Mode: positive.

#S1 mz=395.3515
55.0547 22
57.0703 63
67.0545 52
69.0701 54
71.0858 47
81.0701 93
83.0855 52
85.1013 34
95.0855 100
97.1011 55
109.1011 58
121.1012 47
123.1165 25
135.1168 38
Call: Level 3: related to FA 22:1, with +C3H4O (+56.0262 Da). Ion C25H47O3+, neutral C25H46O3. tR 8.8 min.
Peak formulas, by exact mass: 55.0547 C4H7+; 57.0703 C4H9+; 67.0545 C5H7+; 69.0701 C5H9+; 71.0858 C5H11+; 81.0701 C6H9+; 83.0855 C6H11+; 85.1013 C6H13+; 95.0855 C7H11+; 97.1011 C7H13+; 109.1011 C8H13+; 121.1012 C9H13+; 123.1165 C9H15+; 135.1168 C10H15+

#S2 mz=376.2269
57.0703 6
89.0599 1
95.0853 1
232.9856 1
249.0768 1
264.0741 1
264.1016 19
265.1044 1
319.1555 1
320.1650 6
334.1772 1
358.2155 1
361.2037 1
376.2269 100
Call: Ion formula C25H30NO2+; adduct and structure open. tR 8.7 min.
Peak formulas, by exact mass: 57.0703 C4H9+; 95.0853 C7H11+; 264.1016 C17H14NO2+; 320.1650 C21H22NO2+ loss of C4H8; 358.2155 C25H28NO+ loss of H2O; 376.2269 C25H30NO2+ (precursor)

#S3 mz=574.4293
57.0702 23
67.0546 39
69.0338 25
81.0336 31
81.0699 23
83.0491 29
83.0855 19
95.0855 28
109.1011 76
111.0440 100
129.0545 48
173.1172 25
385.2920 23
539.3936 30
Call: Ion C31H60NO8+, likely [M+NH4]+ of C31H56O8; structure open. tR 8.6 min.
Peak formulas, by exact mass: 57.0702 C4H9+; 67.0546 C5H7+; 69.0338 C4H5O+; 81.0336 C5H5O+; 81.0699 C6H9+; 83.0491 C5H7O+; 83.0855 C6H11+; 95.0855 C7H11+; 109.1011 C8H13+; 111.0440 C6H7O2+; 129.0545 C6H9O3+; 173.1172 C9H17O3+; 539.3936 C31H55O7+ loss of H2O + NH3

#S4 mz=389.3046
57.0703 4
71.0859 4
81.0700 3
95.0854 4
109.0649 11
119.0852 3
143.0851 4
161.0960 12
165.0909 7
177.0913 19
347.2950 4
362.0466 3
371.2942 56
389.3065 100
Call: Ion formula C25H41O3+; adduct and structure open. tR 9.1 min.
Peak formulas, by exact mass: 57.0703 C4H9+; 71.0859 C5H11+; 81.0700 C6H9+; 95.0854 C7H11+; 109.0649 C7H9O+; 119.0852 C9H11+; 143.0851 C11H11+; 161.0960 C11H13O+; 165.0909 C10H13O2+; 177.0913 C11H13O2+; 347.2950 C23H39O2+ loss of C2H2O; 371.2942 C25H39O2+ loss of H2O; 389.3065 C25H41O3+ (precursor)

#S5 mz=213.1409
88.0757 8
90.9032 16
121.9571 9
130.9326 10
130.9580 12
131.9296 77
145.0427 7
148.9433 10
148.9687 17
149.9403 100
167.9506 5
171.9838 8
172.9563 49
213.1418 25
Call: Unknown. tR 8.5 min.

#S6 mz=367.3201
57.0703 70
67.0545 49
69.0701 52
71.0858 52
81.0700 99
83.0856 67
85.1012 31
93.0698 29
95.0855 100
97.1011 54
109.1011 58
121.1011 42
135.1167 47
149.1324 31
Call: Level 3: related to FA 22:1, with +CO (+27.9949 Da). That gives C23H42O3 ([M+H]+). tR 8.2 min.
Peak formulas, by exact mass: 57.0703 C4H9+; 67.0545 C5H7+; 69.0701 C5H9+; 71.0858 C5H11+; 81.0700 C6H9+; 83.0856 C6H11+; 85.1012 C6H13+; 93.0698 C7H9+; 95.0855 C7H11+; 97.1011 C7H13+; 109.1011 C8H13+; 121.1011 C9H13+; 135.1167 C10H15+; 149.1324 C11H17+

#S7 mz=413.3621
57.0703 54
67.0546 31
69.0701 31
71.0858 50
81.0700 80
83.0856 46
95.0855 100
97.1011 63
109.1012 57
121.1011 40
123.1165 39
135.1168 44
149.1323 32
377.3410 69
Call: Ion C25H49O4+, likely [M+H]+ of C25H48O4; structure open. tR 8.8 min.
Structure candidates for C25H48O4 [M+H]+, most likely first: Pentacosanedioic acid, O=C(O)CCCCCCCCCCCCCCCCCCCCCCCC(=O)O, p=44%; 2,2,4-tri(propan-2-yl)hexadecanedioic acid, CC(C)C(CCCCCCCCCCCC(=O)O)CC(C(=O)O)(C(C)C)C(C)C, p=3%; not listed, p=53%
Peak formulas, by exact mass: 57.0703 C4H9+; 67.0546 C5H7+; 69.0701 C5H9+; 71.0858 C5H11+; 81.0700 C6H9+; 83.0856 C6H11+; 95.0855 C7H11+; 97.1011 C7H13+; 109.1012 C8H13+; 121.1011 C9H13+; 123.1165 C9H15+; 135.1168 C10H15+; 149.1323 C11H17+; 377.3410 C25H45O2+ loss of 2 H2O

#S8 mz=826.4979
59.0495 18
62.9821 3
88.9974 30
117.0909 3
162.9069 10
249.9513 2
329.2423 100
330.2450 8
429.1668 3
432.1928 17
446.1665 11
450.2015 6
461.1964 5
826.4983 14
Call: No confident match or formula. tR 8.5 min.

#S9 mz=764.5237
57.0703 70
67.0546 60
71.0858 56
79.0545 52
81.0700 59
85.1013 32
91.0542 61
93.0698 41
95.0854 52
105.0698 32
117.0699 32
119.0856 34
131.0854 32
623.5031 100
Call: Lipid: PE 38:6 (C43H74NO8P, [M+H]+). tR 8.9 min.
Peak formulas, by exact mass: 57.0703 C4H9+; 67.0546 C5H7+; 71.0858 C5H11+; 79.0545 C6H7+; 81.0700 C6H9+; 85.1013 C6H13+; 91.0542 C7H7+; 93.0698 C7H9+; 95.0854 C7H11+; 105.0698 C8H9+; 117.0699 C9H9+; 119.0856 C9H11+; 131.0854 C10H11+; 623.5031 C41H67O4+

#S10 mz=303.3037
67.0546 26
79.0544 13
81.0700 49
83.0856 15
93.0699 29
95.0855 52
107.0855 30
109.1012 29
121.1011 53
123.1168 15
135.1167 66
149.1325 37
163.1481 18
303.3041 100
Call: Ion formula C22H39+; adduct and structure open. tR 9.0 min.
Structure candidates for C22H40O [M+H-H2O]+, most likely first: 2-ethyl-3-[(2Z,5Z)-octadeca-2,5-dienyl]oxirane, CCCCCCCCCCCCC=CCC=CCC1OC1CC, p=5%; CCC=CCC=CCC=CC(O)CCCCCCCCCCC (in silico), p=3%; 2-dodecyl-3-[(2Z,5Z)-octa-2,5-dienyl]oxirane, CCC=CCC=CCC1OC1CCCCCCCCCCCC, p=3%; not listed, p=89%
Peak formulas, by exact mass: 67.0546 C5H7+; 79.0544 C6H7+; 81.0700 C6H9+; 83.0856 C6H11+; 93.0699 C7H9+; 95.0855 C7H11+; 107.0855 C8H11+; 109.1012 C8H13+; 121.1011 C9H13+; 123.1168 C9H15+; 135.1167 C10H15+; 149.1325 C11H17+; 163.1481 C12H19+; 303.3041 C22H39+ (precursor)

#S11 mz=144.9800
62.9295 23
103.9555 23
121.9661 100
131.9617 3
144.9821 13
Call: No confident match or formula. tR 9.0 min.

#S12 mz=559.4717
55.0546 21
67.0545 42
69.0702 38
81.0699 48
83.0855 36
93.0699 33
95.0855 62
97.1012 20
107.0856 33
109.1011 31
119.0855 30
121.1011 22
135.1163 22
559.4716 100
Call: Best ion formula, uncertain: C36H63O4+. tR 8.9 min.
Peak formulas, by exact mass: 55.0546 C4H7+; 67.0545 C5H7+; 69.0702 C5H9+; 81.0699 C6H9+; 83.0855 C6H11+; 93.0699 C7H9+; 95.0855 C7H11+; 97.1012 C7H13+; 107.0856 C8H11+; 109.1011 C8H13+; 119.0855 C9H11+; 121.1011 C9H13+; 135.1163 C10H15+; 559.4716 C36H63O4+ (precursor)

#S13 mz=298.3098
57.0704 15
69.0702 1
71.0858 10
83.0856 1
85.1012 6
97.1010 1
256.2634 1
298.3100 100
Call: Ion formula C19H40NO+; adduct and structure open. tR 8.9 min.
Peak formulas, by exact mass: 57.0704 C4H9+; 69.0702 C5H9+; 71.0858 C5H11+; 83.0856 C6H11+; 85.1012 C6H13+; 97.1010 C7H13+; 256.2634 C16H34NO+ loss of C3H6; 298.3100 C19H40NO+ (precursor)

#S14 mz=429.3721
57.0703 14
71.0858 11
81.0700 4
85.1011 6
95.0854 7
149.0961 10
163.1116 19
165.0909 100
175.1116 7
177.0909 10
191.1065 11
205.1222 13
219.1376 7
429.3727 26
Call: Ion formula C29H49O2+; adduct and structure open. tR 9.0 min.
Peak formulas, by exact mass: 57.0703 C4H9+; 71.0858 C5H11+; 81.0700 C6H9+; 85.1011 C6H13+; 95.0854 C7H11+; 149.0961 C10H13O+; 163.1116 C11H15O+; 165.0909 C10H13O2+; 175.1116 C12H15O+; 177.0909 C11H13O2+; 191.1065 C12H15O2+; 205.1222 C13H17O2+; 219.1376 C14H19O2+; 429.3727 C29H49O2+ (precursor)

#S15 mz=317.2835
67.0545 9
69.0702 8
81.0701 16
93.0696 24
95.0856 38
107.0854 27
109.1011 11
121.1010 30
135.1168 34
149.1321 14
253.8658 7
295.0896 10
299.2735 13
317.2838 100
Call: Ion formula C22H37O+; adduct and structure open. tR 8.2 min.
Peak formulas, by exact mass: 67.0545 C5H7+; 69.0702 C5H9+; 81.0701 C6H9+; 93.0696 C7H9+; 95.0856 C7H11+; 107.0854 C8H11+; 109.1011 C8H13+; 121.1010 C9H13+; 135.1168 C10H15+; 149.1321 C11H17+; 299.2735 C22H35+ loss of H2O; 317.2838 C22H37O+ (precursor)

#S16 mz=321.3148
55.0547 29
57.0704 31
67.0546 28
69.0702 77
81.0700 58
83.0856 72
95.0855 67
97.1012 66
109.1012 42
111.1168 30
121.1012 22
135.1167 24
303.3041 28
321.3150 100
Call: Ion formula C22H41O+; adduct and structure open. Likely class: Fatty Acyls. tR 9.0 min.
Peak formulas, by exact mass: 55.0547 C4H7+; 57.0704 C4H9+; 67.0546 C5H7+; 69.0702 C5H9+; 81.0700 C6H9+; 83.0856 C6H11+; 95.0855 C7H11+; 97.1012 C7H13+; 109.1012 C8H13+; 111.1168 C8H15+; 121.1012 C9H13+; 135.1167 C10H15+; 303.3041 C22H39+ loss of H2O; 321.3150 C22H41O+ (precursor)

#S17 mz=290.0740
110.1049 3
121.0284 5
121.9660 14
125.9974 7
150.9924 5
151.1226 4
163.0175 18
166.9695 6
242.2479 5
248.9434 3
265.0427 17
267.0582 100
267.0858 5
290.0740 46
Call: Not annotated. tR 8.6 min.

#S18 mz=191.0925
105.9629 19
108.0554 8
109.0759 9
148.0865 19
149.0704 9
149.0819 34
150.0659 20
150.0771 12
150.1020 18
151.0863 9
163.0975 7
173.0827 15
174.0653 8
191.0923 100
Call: Ion formula C9H11N4O+; adduct and structure open. tR 8.9 min.
Peak formulas, by exact mass: 108.0554 C5H6N3+ loss of C4H5NO; 109.0759 C6H9N2+ loss of C3H2N2O; 148.0865 C8H10N3+ loss of HNCO; 149.0704 C8H9N2O+ loss of CH2N2; 149.0819 C7H9N4+ loss of C2H2O; 150.0659 C7H8N3O+ loss of C2H3N; 151.0863 C8H11N2O+ loss of CN2; 163.0975 C8H11N4+ loss of CO; 173.0827 C9H9N4+ loss of H2O; 174.0653 C9H8N3O+ loss of NH3; 191.0923 C9H11N4O+ (precursor)

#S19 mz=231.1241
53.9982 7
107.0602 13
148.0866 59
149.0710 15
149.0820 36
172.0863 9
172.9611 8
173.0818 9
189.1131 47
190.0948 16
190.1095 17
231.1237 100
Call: Ion formula C12H15N4O+; adduct and structure open. tR 8.7 min.
Peak formulas, by exact mass: 53.9982 C2NO+; 107.0602 C6H7N2+; 148.0866 C8H10N3+ loss of C4H5NO; 149.0710 C8H9N2O+ loss of C4H6N2; 149.0820 C7H9N4+ loss of C5H6O; 172.0863 C10H10N3+ loss of C2H5NO; 173.0818 C9H9N4+ loss of C3H6O; 189.1131 C10H13N4+ loss of C2H2O; 190.1095 C11H14N2O+•; 231.1237 C12H15N4O+ (precursor)

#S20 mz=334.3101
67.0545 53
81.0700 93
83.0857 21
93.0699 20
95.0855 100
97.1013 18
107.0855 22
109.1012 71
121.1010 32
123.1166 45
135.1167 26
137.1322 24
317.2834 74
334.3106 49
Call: Ion formula C22H40NO+; adduct and structure open. Likely class: Fatty Acyls. tR 8.3 min.
Peak formulas, by exact mass: 67.0545 C5H7+; 81.0700 C6H9+; 83.0857 C6H11+; 93.0699 C7H9+; 95.0855 C7H11+; 97.1013 C7H13+; 107.0855 C8H11+; 109.1012 C8H13+; 121.1010 C9H13+; 123.1166 C9H15+; 135.1167 C10H15+; 137.1322 C10H17+; 317.2834 C22H37O+ loss of NH3; 334.3106 C22H40NO+ (precursor)

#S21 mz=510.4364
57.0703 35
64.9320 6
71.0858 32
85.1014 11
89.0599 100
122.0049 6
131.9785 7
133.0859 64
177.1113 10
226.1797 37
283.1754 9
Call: Ion formula C27H60NO7+; adduct and structure open. tR 8.3 min.
Peak formulas, by exact mass: 57.0703 C4H9+; 71.0858 C5H11+; 85.1014 C6H13+; 226.1797 C13H24NO2+; 283.1754 C12H27O7+

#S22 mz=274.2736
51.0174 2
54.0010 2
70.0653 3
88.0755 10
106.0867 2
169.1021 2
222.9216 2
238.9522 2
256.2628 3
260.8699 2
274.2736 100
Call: Ion formula C16H36NO2+; adduct and structure open. tR 8.7 min.
Structure candidates, most likely first: Palmitic acid, CCCCCCCCCCCCCCCC(=O)O as [M+NH4]+, p=30%; Lauryldiethanolamine, CCCCCCCCCCCCN(CCO)CCO as [M+H]+, p=13%; not listed, p=57%
Peak formulas, by exact mass: 70.0653 C4H8N+; 88.0755 C4H10NO+; 106.0867 C4H12NO2+; 256.2628 C16H34NO+ loss of H2O; 274.2736 C16H36NO2+ (precursor)

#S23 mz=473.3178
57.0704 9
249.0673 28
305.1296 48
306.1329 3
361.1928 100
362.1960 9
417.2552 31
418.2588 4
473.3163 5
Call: Ion C29H46O3P+, likely [M+H]+ of C29H45O3P; structure open. Likely class: Benzene and substituted derivatives. tR 9.1 min.
Structure candidates for C29H45O3P [M+H]+, most likely first: CC(C)(C)c1ccc(OP(C)(=O)Oc2ccc(C(C)(C)C)cc2C(C)(C)C)c(C(C)(C)C)c1, p=25%; bis(2,4-ditert-butylphenyl) methyl phosphite, COP(Oc1ccc(C(C)(C)C)cc1C(C)(C)C)Oc1ccc(C(C)(C)C)cc1C(C)(C)C, p=14%; Cc1cc(C(C)(C)C)c(OP(O)Oc2ccc(C(C)(C)C)cc2C(C)(C)C)c(C(C)(C)C)c1, p=11%; not listed, p=50%
Peak formulas, by exact mass: 57.0704 C4H9+; 249.0673 C13H14O3P+; 305.1296 C17H22O3P+; 361.1928 C21H30O3P+; 417.2552 C25H38O3P+ loss of C4H8; 473.3163 C29H46O3P+ (precursor)

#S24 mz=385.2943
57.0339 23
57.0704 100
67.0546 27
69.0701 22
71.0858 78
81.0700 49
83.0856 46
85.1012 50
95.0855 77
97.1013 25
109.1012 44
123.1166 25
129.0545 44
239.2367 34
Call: Ion formula C22H41O5+; adduct and structure open. tR 8.3 min.
Structure candidates for C22H42O6 [M+H-H2O]+, most likely first: Span 40, CCCCCCCCCCCCCCCC(=O)OCC(O)C1OCC(O)C1O, p=30%; not listed, p=70%
Peak formulas, by exact mass: 57.0339 C3H5O+; 57.0704 C4H9+; 67.0546 C5H7+; 69.0701 C5H9+; 71.0858 C5H11+; 81.0700 C6H9+; 83.0856 C6H11+; 85.1012 C6H13+; 95.0855 C7H11+; 97.1013 C7H13+; 109.1012 C8H13+; 123.1166 C9H15+; 129.0545 C6H9O3+; 239.2367 C16H31O+

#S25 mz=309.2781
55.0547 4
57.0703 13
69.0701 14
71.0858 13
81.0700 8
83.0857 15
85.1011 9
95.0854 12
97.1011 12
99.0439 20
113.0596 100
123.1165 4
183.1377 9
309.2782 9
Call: Ion formula C20H37O2+; adduct and structure open. tR 8.6 min.
Peak formulas, by exact mass: 57.0703 C4H9+; 69.0701 C5H9+; 71.0858 C5H11+; 81.0700 C6H9+; 83.0857 C6H11+; 85.1011 C6H13+; 95.0854 C7H11+; 97.1011 C7H13+; 99.0439 C5H7O2+; 113.0596 C6H9O2+; 123.1165 C9H15+; 183.1377 C11H19O2+; 309.2782 C20H37O2+ (precursor)

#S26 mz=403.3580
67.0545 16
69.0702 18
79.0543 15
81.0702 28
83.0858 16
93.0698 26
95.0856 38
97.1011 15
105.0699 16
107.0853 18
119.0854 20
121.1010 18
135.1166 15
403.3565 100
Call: Ion formula C27H47O2+; adduct and structure open. tR 8.8 min.
Peak formulas, by exact mass: 67.0545 C5H7+; 69.0702 C5H9+; 79.0543 C6H7+; 81.0702 C6H9+; 83.0858 C6H11+; 93.0698 C7H9+; 95.0856 C7H11+; 97.1011 C7H13+; 105.0699 C8H9+; 107.0853 C8H11+; 119.0854 C9H11+; 121.1010 C9H13+; 135.1166 C10H15+; 403.3565 C27H47O2+ (precursor)

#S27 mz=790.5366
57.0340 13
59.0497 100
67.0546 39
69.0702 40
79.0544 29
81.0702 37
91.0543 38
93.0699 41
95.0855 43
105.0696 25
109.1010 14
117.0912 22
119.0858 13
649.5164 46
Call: Level 3: PE 40:7 | C45H76NO8P | [M+H]+. tR 9.1 min.
Peak formulas, by exact mass: 57.0340 C3H5O+; 59.0497 C3H7O+; 67.0546 C5H7+; 69.0702 C5H9+; 79.0544 C6H7+; 81.0702 C6H9+; 91.0543 C7H7+; 93.0699 C7H9+; 95.0855 C7H11+; 105.0696 C8H9+; 109.1010 C8H13+; 117.0912 C6H13O2+; 119.0858 C9H11+

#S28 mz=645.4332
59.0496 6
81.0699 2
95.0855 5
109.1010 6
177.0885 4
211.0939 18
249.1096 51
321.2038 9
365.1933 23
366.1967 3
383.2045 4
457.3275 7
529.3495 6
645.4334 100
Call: Ion C36H62NaO8+, likely [M+Na]+ of C36H62O8; structure open. tR 8.9 min.
Peak formulas, by exact mass: 59.0496 C3H7O+; 81.0699 C6H9+; 95.0855 C7H11+; 109.1010 C8H13+; 177.0885 C9H14NaO2+; 211.0939 C9H16NaO4+; 249.1096 C12H18NaO4+; 321.2038 C17H30NaO4+; 365.1933 C18H30NaO6+; 383.2045 C18H32NaO7+; 457.3275 C27H46NaO4+; 529.3495 C30H50NaO6+; 645.4334 C36H62NaO8+ (precursor)

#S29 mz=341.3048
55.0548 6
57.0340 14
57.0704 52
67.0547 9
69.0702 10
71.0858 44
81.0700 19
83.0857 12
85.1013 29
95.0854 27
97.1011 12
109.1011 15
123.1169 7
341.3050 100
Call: Ion formula C21H41O3+; adduct and structure open. tR 8.1 min.
Peak formulas, by exact mass: 55.0548 C4H7+; 57.0340 C3H5O+; 57.0704 C4H9+; 67.0547 C5H7+; 69.0702 C5H9+; 71.0858 C5H11+; 81.0700 C6H9+; 83.0857 C6H11+; 85.1013 C6H13+; 95.0854 C7H11+; 97.1011 C7H13+; 109.1011 C8H13+; 123.1169 C9H15+; 341.3050 C21H41O3+ (precursor)

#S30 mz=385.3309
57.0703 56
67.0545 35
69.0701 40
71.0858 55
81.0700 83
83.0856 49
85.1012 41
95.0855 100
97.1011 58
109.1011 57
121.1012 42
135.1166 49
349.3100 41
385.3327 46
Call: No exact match. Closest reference: FA 22:1 ([M+H]+ 339.3258), shifted by +46.0055 (+CH2O2). Likely C23H44O4, observed as [M+H]+. The link is tentative. tR 8.2 min.
Peak formulas, by exact mass: 57.0703 C4H9+; 67.0545 C5H7+; 69.0701 C5H9+; 71.0858 C5H11+; 81.0700 C6H9+; 83.0856 C6H11+; 85.1012 C6H13+; 95.0855 C7H11+; 97.1011 C7H13+; 109.1011 C8H13+; 121.1012 C9H13+; 135.1166 C10H15+; 349.3100 C23H41O2+ loss of 2 H2O; 385.3327 C23H45O4+ (precursor)

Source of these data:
Sample origin: Mus musculus
Acquired on: Q Exactive
Preparation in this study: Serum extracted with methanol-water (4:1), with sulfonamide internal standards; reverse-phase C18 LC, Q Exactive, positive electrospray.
Run details: strain: C57BL/6N; health: healthy; method: C18 reverse phase, positive mode, Q Exactive; treatment: control (no sleep deprivation); extract: methanol-water (4:1); material: serum
Title: ONR Primary - plasma
